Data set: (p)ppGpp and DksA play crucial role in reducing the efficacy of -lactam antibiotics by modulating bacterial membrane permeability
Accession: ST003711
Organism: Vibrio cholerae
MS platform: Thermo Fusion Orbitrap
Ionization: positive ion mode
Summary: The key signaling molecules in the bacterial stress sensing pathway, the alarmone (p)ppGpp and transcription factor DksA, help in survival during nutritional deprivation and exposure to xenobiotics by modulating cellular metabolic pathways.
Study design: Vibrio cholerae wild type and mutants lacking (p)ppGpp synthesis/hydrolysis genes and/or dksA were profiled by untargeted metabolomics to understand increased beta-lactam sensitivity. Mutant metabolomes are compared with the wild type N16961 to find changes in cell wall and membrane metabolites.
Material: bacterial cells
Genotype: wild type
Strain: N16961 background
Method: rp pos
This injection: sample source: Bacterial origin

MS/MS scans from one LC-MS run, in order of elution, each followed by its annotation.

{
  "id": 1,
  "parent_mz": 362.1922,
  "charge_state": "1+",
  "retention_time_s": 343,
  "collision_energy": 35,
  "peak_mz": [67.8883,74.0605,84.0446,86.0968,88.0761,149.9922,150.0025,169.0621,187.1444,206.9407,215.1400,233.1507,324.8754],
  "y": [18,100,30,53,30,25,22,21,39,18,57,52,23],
  "ann": ["","C3H8NO+","C4H6NO+","C5H12N+","C4H10NO+","","","C7H9N2O3+ loss of C8H19NO4","C9H19N2O2+ loss of C6H9NO5","","C10H19N2O3+ loss of C5H9NO4","C10H21N2O4+ loss of C5H7NO3",""]
}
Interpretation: Ion C15H28N3O7+, likely [M+H]+ of C15H27N3O7; structure open. Likely class: Carboxylic acids and derivatives.

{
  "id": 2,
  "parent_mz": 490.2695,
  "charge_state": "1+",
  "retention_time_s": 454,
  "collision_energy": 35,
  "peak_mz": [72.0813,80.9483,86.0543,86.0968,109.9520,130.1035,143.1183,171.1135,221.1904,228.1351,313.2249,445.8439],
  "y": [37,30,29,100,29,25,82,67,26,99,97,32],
  "ann": ["C4H10N+","","","C5H12N+","","","C7H15N2O+","C8H15N2O2+","C15H25O+","C10H18N3O3+","C15H29N4O3+ loss of C6H11NO3S",""]
}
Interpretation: Ion C21H40N5O6S+, likely [M+H]+ of C21H39N5O6S; structure open.

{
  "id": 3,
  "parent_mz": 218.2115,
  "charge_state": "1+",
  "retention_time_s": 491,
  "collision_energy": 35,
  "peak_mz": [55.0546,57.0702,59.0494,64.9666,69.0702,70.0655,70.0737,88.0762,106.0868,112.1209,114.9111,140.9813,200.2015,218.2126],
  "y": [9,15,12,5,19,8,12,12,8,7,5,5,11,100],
  "ann": ["C4H7+ loss of C8H21NO2","C4H9+ loss of C8H19NO2","C3H7O+ loss of C9H21NO","","C5H9+ loss of C7H19NO2","C4H8N+ loss of C8H20O2","","C4H10NO+ loss of C8H18O","C4H12NO2+ loss of C8H16","","","","C12H26NO+ loss of H2O","precursor"]
}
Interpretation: Ion formula C12H28NO2+; adduct and structure open.
Ranked candidates: 2-[2-hydroxyethyl(octyl)amino]ethanol, CCCCCCCCN(CCO)CCO as [M+H]+ (0.09); Dodecanoic acid, CCCCCCCCCCCC(=O)O as [M+NH4]+ (0.06); not listed (0.85)

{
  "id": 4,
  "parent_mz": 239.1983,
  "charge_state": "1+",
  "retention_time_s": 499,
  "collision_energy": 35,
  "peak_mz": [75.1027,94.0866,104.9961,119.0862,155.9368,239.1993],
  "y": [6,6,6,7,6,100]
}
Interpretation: Unassigned.

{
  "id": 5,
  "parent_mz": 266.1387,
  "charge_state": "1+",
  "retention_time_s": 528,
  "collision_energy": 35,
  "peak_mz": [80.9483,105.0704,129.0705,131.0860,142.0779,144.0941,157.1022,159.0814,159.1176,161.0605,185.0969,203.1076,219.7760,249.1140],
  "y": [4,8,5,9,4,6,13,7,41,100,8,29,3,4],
  "ann": ["","C8H9+ loss of C6H11NO4","C10H9+ loss of C4H11NO4","C10H11+ loss of C4H9NO4","","","C12H13+ loss of C2H7NO4","C11H11O+ loss of C3H9NO3","C12H15+ loss of C2H5NO4","C10H9O2+ loss of C4H11NO2","C13H13O+ loss of CH7NO3","C13H15O2+ loss of CH5NO2","",""]
}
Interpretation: Ion formula C14H20NO4+; adduct and structure open.

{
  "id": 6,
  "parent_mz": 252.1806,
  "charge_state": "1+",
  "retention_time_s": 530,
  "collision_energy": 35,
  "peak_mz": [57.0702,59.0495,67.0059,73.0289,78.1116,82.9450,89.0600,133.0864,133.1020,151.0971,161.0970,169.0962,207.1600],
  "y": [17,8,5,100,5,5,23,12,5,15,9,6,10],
  "ann": ["C4H9+ loss of C7H17NO5","C3H7O+ loss of C8H19NO4","","C3H5O2+ loss of C8H21NO3","","","C4H9O2+ loss of C7H17NO3","C6H13O3+ loss of C5H13NO2","C10H13+ loss of CH13NO5","C6H15O4+ loss of C5H11NO","","","C10H23O4+ loss of CH3NO"]
}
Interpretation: Ion formula C11H26NO5+; adduct and structure open. Likely class: Carboxylic acids and derivatives.

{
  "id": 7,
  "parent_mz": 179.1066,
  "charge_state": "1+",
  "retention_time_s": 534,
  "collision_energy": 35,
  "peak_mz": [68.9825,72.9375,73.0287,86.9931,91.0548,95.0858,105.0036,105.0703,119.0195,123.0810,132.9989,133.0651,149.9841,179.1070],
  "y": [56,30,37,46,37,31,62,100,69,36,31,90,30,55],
  "ann": ["","","C3H5O2+ loss of C8H10","","C7H7+ loss of C4H8O2","C7H11+ loss of C4H4O2","","C8H9+ loss of C3H6O2","","C8H11O+ loss of C3H4O","","C9H9O+ loss of C2H6O","","precursor"]
}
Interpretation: Ion formula C11H15O2+; adduct and structure open.
Ranked candidates for C11H14O2 [M+H]+: Ethyl 3-phenylpropionate, CCOC(=O)CCc1ccccc1 (0.13); CC12CCC(=O)C=C1CCCC2=O (0.05); not listed (0.82)

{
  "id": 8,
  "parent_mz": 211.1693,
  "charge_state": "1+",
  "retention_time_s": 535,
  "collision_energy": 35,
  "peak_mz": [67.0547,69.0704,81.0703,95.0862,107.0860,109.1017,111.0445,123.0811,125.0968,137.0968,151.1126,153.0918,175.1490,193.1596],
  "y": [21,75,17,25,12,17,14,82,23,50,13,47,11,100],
  "ann": ["C5H7+ loss of C8H16O2","C5H9+ loss of C8H14O2","C6H9+ loss of C7H14O2","C7H11+ loss of C6H12O2","C8H11+ loss of C5H12O2","C8H13+ loss of C5H10O2","C6H7O2+ loss of C7H16","C8H11O+ loss of C5H12O","C8H13O+ loss of C5H10O","C9H13O+ loss of C4H10O","C10H15O+ loss of C3H8O","C9H13O2+ loss of C4H10","C13H19+ loss of 2 H2O","C13H21O+ loss of H2O"]
}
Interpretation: Ion C13H23O2+, likely [M+H]+ of C13H22O2; structure open.

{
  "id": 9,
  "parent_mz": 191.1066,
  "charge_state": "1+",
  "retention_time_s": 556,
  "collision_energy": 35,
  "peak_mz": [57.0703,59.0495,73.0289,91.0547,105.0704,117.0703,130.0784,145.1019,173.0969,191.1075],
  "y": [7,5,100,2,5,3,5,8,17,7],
  "ann": ["C4H9+ loss of C8H6O2","C3H7O+ loss of C9H8O","C3H5O2+ loss of C9H10","","C8H9+ loss of C4H6O2","","","C11H13+ loss of CH2O2","C12H13O+ loss of H2O","precursor"]
}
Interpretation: Ion formula C12H15O2+; adduct and structure open.

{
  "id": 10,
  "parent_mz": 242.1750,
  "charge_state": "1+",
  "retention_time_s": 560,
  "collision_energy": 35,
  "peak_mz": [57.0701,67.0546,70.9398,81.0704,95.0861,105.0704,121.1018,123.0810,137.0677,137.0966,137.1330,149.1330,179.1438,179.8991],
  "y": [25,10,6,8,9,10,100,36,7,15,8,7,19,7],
  "ann": ["C4H9+ loss of C9H15NO3","C5H7+ loss of C8H17NO3","","C6H9+ loss of C7H15NO3","C7H11+ loss of C6H13NO3","C8H9+ loss of C5H15NO3","C9H13+ loss of C4H11NO3","C8H11O+ loss of C5H13NO2","","C9H13O+ loss of C4H11NO2","C10H17+ loss of C3H7NO3","C11H17+ loss of C2H7NO3","C12H19O+ loss of CH5NO2",""]
}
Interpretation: Ion formula C13H24NO3+; adduct and structure open.

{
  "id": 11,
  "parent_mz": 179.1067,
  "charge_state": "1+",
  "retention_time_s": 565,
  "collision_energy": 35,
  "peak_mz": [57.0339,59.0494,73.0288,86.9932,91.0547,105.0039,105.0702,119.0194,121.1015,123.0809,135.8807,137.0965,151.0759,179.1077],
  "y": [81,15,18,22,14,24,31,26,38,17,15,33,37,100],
  "ann": ["C3H5O+ loss of C8H10O","C3H7O+ loss of C8H8O","C3H5O2+ loss of C8H10","","C7H7+ loss of C4H8O2","","C8H9+ loss of C3H6O2","","C9H13+ loss of C2H2O2","C8H11O+ loss of C3H4O","","C9H13O+ loss of C2H2O","C9H11O2+ loss of C2H4","precursor"]
}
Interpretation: Ion formula C11H15O2+; adduct and structure open.
Ranked candidates for C11H14O2 [M+H]+: Ethyl 3-phenylpropionate, CCOC(=O)CCc1ccccc1 (0.06); 1-phenylethyl propionate, CCC(=O)OC(C)c1ccccc1 (0.04); not listed (0.90)

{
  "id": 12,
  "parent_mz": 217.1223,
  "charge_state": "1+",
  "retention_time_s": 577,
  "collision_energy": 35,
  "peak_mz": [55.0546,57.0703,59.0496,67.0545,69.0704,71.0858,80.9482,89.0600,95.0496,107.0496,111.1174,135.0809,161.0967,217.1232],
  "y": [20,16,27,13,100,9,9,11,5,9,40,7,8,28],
  "ann": ["C4H7+ loss of C10H10O2","C4H9+ loss of C10H8O2","C3H7O+ loss of C11H10O","C5H7+ loss of C9H10O2","C5H9+ loss of C9H8O2","C5H11+ loss of C9H6O2","","","C6H7O+ loss of C8H10O","C7H7O+ loss of C7H10O","","C9H11O+ loss of C5H6O","C11H13O+ loss of C3H4O","precursor"]
}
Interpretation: Ion formula C14H17O2+; adduct and structure open.
